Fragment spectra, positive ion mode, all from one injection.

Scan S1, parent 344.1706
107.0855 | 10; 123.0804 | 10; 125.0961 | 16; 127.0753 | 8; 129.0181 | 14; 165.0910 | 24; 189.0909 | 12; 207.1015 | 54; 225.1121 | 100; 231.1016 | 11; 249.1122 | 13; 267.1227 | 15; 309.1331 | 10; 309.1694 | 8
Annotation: Likely formula C16H22O7 ([M+NH4]+, ion C16H26NO7+). Estimated probability 0.98. tR 356 s.
Peak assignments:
  107.0855: C8H11+
  125.0961: C8H13O+
  127.0753: C7H11O2+
  129.0181: C5H5O4+
  165.0910: C10H13O2+
  189.0909: C12H13O2+
  207.1015: C12H15O3+
  225.1121: C12H17O4+
  231.1016: C14H15O3+
  249.1122: C14H17O4+ loss of C2H9NO3
  267.1227: C14H19O5+ loss of C2H7NO2
  309.1331: C16H21O6+ loss of H2O + NH3

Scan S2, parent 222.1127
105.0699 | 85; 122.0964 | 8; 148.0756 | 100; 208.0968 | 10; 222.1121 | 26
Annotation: Likely formula C12H15NO3 ([M+H]+, ion C12H16NO3+). Estimated probability 1.00. tR 356 s.
Possible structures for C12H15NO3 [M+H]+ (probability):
  methyl 3-oxo-3-(2-phenylethylamino)propanoate, COC(=O)CC(=O)NCCc1ccccc1 (18%)
  O=C(O)CCC(=O)NCCc1ccccc1 (4%)
  something else (78%)
Peak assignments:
  105.0699: C8H9+
  122.0964: C8H12N+
  148.0756: C9H10NO+ loss of C3H6O2
  208.0968: C11H14NO3+ loss of CH2
  222.1121: precursor

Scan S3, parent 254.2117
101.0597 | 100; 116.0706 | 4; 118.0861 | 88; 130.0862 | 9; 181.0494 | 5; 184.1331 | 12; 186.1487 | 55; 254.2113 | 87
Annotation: Composition C15H28NO2+; not identified further. Estimated probability 1.00. tR 358 s.
Peak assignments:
  101.0597: C5H9O2+
  116.0706: C5H10NO2+
  118.0861: C5H12NO2+
  130.0862: C6H12NO2+
  184.1331: C10H18NO2+ loss of C5H10
  186.1487: C10H20NO2+ loss of C5H8
  254.2113: precursor

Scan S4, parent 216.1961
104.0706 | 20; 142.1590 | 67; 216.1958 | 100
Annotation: Likely formula C12H25NO2 ([M+H]+, ion C12H26NO2+). Estimated probability 0.99. tR 359 s.
Peak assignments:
  104.0706: C4H10NO2+
  142.1590: C9H20N+ loss of C3H6O2
  216.1958: precursor

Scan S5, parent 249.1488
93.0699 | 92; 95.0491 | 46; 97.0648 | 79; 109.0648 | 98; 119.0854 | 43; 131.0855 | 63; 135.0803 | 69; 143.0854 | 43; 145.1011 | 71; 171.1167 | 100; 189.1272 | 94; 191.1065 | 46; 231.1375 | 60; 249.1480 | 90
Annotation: Composition C15H21O3+; not identified further. Estimated probability 1.00. tR 359 s.
Peak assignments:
  93.0699: C7H9+
  95.0491: C6H7O+
  97.0648: C6H9O+
  109.0648: C7H9O+
  119.0854: C9H11+
  131.0855: C10H11+
  135.0803: C9H11O+
  143.0854: C11H11+
  145.1011: C11H13+
  171.1167: C13H15+ loss of C2H6O3
  189.1272: C13H17O+ loss of C2H4O2
  191.1065: C12H15O2+ loss of C3H6O
  231.1375: C15H19O2+ loss of H2O
  249.1480: precursor

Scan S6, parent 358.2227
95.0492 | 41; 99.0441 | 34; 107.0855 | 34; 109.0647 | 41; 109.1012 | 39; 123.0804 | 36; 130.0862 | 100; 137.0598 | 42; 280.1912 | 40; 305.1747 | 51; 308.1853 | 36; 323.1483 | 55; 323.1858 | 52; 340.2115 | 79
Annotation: Composition C18H32NO6+; not identified further. Estimated probability 0.99. tR 360 s.
Peak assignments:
  95.0492: C6H7O+
  99.0441: C5H7O2+
  107.0855: C8H11+
  109.0647: C7H9O+
  109.1012: C8H13+
  130.0862: C6H12NO2+
  137.0598: C8H9O2+
  280.1912: C16H26NO3+ loss of C2H6O3
  305.1747: C18H25O4+ loss of 2 H2O + NH3
  308.1853: C17H26NO4+ loss of CH6O2
  323.1858: C18H27O5+ loss of H2O + NH3
  340.2115: C18H30NO5+ loss of H2O

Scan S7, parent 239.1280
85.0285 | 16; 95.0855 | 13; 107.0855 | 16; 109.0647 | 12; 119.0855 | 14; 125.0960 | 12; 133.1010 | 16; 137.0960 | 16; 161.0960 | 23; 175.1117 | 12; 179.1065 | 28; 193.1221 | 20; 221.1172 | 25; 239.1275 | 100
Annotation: Likely formula C13H18O4 ([M+H]+, ion C13H19O4+). Estimated probability 0.83. tR 362 s.
Peak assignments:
  85.0285: C4H5O2+
  95.0855: C7H11+
  107.0855: C8H11+
  109.0647: C7H9O+
  119.0855: C9H11+
  125.0960: C8H13O+
  137.0960: C9H13O+
  161.0960: C11H13O+ loss of C2H6O3
  175.1117: C12H15O+ loss of CH2O2 + H2O
  179.1065: C11H15O2+ loss of C2H4O2
  193.1221: C12H17O2+ loss of CH2O2
  221.1172: C13H17O3+ loss of H2O
  239.1275: precursor

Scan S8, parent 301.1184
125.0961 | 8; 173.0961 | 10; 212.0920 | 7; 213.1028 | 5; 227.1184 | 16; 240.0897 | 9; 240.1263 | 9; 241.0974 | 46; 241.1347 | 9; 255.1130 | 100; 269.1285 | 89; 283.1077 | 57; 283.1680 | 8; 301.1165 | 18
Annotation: Composition C16H17N2O4+; not identified further. Estimated probability 0.99. tR 363 s.
Peak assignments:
  125.0961: C8H13O+
  173.0961: C12H13O+
  212.0920: C10H14NO4+ loss of C6H3N
  213.1028: C13H13N2O+ loss of C3H4O3
  227.1184: C14H15N2O+ loss of C2H2O3
  241.0974: C14H13N2O2+ loss of C2H4O2
  255.1130: C15H15N2O2+ loss of CH2O2
  283.1077: C16H15N2O3+ loss of H2O
  301.1165: precursor

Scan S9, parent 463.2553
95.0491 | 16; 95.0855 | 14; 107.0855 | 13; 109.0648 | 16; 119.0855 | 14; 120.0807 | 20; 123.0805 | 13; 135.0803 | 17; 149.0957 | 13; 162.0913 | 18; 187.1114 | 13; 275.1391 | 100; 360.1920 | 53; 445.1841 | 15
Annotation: Likely formula C23H34N4O6 ([M+H]+, ion C23H35N4O6+). Estimated probability 0.92. tR 363 s.
Peak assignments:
  95.0491: C6H7O+
  95.0855: C7H11+
  107.0855: C8H11+
  109.0648: C7H9O+
  119.0855: C9H11+
  120.0807: C8H10N+
  135.0803: C9H11O+
  149.0957: C10H13O+
  162.0913: C10H12NO+
  187.1114: C13H15O+
  275.1391: C15H19N2O3+
  360.1920: C19H26N3O4+

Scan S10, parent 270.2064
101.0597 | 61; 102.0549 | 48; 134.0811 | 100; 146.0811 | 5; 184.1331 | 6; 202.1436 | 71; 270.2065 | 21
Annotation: Composition C15H28NO3+; not identified further. Estimated probability 0.95. tR 364 s.
Peak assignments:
  101.0597: C5H9O2+
  102.0549: C4H8NO2+
  134.0811: C5H12NO3+
  146.0811: C6H12NO3+
  184.1331: C10H18NO2+ loss of C5H10O
  202.1436: C10H20NO3+ loss of C5H8
  270.2065: precursor

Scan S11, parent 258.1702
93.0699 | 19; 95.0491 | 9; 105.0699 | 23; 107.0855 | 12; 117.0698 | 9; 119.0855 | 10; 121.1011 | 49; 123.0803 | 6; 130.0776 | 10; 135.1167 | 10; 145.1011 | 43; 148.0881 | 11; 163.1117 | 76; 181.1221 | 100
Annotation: Composition C13H24NO4+; not identified further. Estimated probability 1.00. tR 365 s.
Peak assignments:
  93.0699: C7H9+
  95.0491: C6H7O+
  105.0699: C8H9+
  107.0855: C8H11+
  117.0698: C9H9+
  119.0855: C9H11+
  130.0776: C10H10+•
  135.1167: C10H15+
  145.1011: C11H13+
  148.0881: C10H12O+•
  163.1117: C11H15O+ loss of C2H9NO3
  181.1221: C11H17O2+ loss of C2H7NO2

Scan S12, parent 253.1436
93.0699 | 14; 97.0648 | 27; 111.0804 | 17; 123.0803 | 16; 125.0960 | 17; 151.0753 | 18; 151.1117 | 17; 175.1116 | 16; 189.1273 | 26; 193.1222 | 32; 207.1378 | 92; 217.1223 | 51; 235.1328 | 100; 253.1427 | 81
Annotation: Composition C14H21O4+; not identified further. Estimated probability 1.00. tR 365 s.
Peak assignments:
  93.0699: C7H9+
  97.0648: C6H9O+
  111.0804: C7H11O+
  125.0960: C8H13O+
  151.0753: C9H11O2+
  151.1117: C10H15O+
  175.1116: C12H15O+ loss of C2H6O3
  189.1273: C13H17O+ loss of CH2O2 + H2O
  193.1222: C12H17O2+ loss of C2H4O2
  207.1378: C13H19O2+ loss of CH2O2
  217.1223: C14H17O2+ loss of 2 H2O
  235.1328: C14H19O3+ loss of H2O
  253.1427: precursor

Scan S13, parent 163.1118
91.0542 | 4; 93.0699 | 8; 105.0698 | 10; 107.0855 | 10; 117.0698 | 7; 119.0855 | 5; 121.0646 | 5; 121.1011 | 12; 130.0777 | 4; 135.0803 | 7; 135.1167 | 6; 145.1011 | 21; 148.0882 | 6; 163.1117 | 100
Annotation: Composition C11H15O+; not identified further. Estimated probability 1.00. tR 365 s.
Peak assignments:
  91.0542: C7H7+ loss of C4H8O
  93.0699: C7H9+ loss of C4H6O
  105.0698: C8H9+ loss of C3H6O
  107.0855: C8H11+ loss of C3H4O
  117.0698: C9H9+ loss of C2H6O
  119.0855: C9H11+ loss of C2H4O
  121.0646: C8H9O+ loss of C3H6
  130.0777: C10H10+•
  135.0803: C9H11O+ loss of C2H4
  135.1167: C10H15+ loss of CO
  145.1011: C11H13+ loss of H2O
  148.0882: C10H12O+•
  163.1117: precursor

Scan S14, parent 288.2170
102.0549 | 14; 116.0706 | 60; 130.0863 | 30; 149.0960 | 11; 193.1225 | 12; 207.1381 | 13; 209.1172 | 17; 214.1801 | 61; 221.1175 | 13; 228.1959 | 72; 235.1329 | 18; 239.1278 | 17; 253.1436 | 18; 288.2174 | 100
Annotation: Composition C15H30NO4+; not identified further. Estimated probability 0.99. tR 367 s.
Peak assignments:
  102.0549: C4H8NO2+
  116.0706: C5H10NO2+
  130.0863: C6H12NO2+
  149.0960: C10H13O+
  193.1225: C12H17O2+ loss of C3H13NO2
  207.1381: C13H19O2+ loss of C2H11NO2
  214.1801: C12H24NO2+ loss of C3H6O2
  228.1959: C13H26NO2+ loss of C2H4O2
  288.2174: precursor

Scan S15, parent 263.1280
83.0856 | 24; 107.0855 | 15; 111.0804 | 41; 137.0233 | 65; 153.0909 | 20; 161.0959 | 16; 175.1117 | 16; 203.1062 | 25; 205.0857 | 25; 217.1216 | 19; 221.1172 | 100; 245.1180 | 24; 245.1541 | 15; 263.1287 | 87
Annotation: Composition C15H19O4+; not identified further. Estimated probability 1.00. tR 367 s.
Peak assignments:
  83.0856: C6H11+
  107.0855: C8H11+
  111.0804: C7H11O+
  137.0233: C7H5O3+
  153.0909: C9H13O2+
  161.0959: C11H13O+
  175.1117: C12H15O+ loss of C3H4O3
  203.1062: C13H15O2+ loss of C2H4O2
  205.0857: C12H13O3+ loss of C3H6O
  217.1216: C14H17O2+ loss of CH2O2
  221.1172: C13H17O3+ loss of C2H2O
  245.1180: C15H17O3+ loss of H2O
  263.1287: precursor

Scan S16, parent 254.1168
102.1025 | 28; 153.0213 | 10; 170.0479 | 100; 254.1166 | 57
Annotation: Neutral formula C11H16ClN5 ([M+H]+); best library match Proguanil, SMILES CC(C)N=C(N)N=C(N)Nc1ccc(Cl)cc1. tR 367 s.
Peak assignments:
  102.1025: C4H12N3+
  153.0213: C7H6ClN2+
  170.0479: C7H9ClN3+ loss of C4H8N2
  254.1166: precursor

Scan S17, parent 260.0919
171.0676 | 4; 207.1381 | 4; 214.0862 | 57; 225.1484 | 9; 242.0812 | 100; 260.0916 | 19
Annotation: Likely formula C14H13NO4 ([M+H]+, ion C14H14NO4+). Estimated probability 0.97. tR 367 s.
Peak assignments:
  214.0862: C13H12NO2+ loss of CH2O2
  242.0812: C14H12NO3+ loss of H2O
  260.0916: precursor

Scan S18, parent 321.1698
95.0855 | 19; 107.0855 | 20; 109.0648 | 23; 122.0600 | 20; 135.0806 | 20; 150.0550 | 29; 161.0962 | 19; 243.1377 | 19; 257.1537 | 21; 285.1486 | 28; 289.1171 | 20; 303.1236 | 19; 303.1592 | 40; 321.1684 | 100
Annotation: Composition C18H25O5+; not identified further. Estimated probability 0.98. tR 368 s.
Peak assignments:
  95.0855: C7H11+
  107.0855: C8H11+
  109.0648: C7H9O+
  135.0806: C9H11O+
  161.0962: C11H13O+
  243.1377: C16H19O2+ loss of C2H6O3
  257.1537: C17H21O2+ loss of CH2O2 + H2O
  285.1486: C18H21O3+ loss of 2 H2O
  303.1592: C18H23O4+ loss of H2O
  321.1684: precursor

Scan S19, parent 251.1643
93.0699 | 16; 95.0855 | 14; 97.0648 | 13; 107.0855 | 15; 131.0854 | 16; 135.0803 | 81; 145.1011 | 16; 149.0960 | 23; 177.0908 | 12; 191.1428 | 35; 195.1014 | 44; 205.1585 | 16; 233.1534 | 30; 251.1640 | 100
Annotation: Composition C15H23O3+; not identified further. Estimated probability 1.00. tR 369 s.
Peak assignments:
  93.0699: C7H9+
  95.0855: C7H11+
  97.0648: C6H9O+
  107.0855: C8H11+
  131.0854: C10H11+
  135.0803: C9H11O+
  145.1011: C11H13+
  149.0960: C10H13O+
  177.0908: C11H13O2+ loss of C4H10O
  191.1428: C13H19O+ loss of C2H4O2
  195.1014: C11H15O3+ loss of C4H8
  205.1585: C14H21O+ loss of CH2O2
  233.1534: C15H21O2+ loss of H2O
  251.1640: precursor

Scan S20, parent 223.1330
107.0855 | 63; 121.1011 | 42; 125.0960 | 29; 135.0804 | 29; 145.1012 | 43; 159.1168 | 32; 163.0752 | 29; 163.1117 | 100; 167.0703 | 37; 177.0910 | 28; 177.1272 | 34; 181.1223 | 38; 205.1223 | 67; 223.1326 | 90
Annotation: Composition C13H19O3+; not identified further. Estimated probability 1.00. tR 369 s.
Peak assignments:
  107.0855: C8H11+
  125.0960: C8H13O+ loss of C5H6O2
  135.0804: C9H11O+ loss of C4H8O2
  145.1012: C11H13+ loss of C2H6O3
  159.1168: C12H15+ loss of CH2O2 + H2O
  163.0752: C10H11O2+ loss of C3H8O
  163.1117: C11H15O+ loss of C2H4O2
  167.0703: C9H11O3+ loss of C4H8
  177.0910: C11H13O2+ loss of C2H6O
  177.1272: C12H17O+ loss of CH2O2
  181.1223: C11H17O2+ loss of C2H2O
  205.1223: C13H17O2+ loss of H2O
  223.1326: precursor

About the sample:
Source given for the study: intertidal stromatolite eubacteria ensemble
Instrument: Q Exactive
Preparation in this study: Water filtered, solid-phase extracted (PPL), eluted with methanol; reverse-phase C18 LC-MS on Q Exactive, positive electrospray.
Run details: site: S7; material: pool water (dissolved organic matter); method: C18 reverse phase, positive ESI, Q Exactive; setting: stromatolite barrage pool
Data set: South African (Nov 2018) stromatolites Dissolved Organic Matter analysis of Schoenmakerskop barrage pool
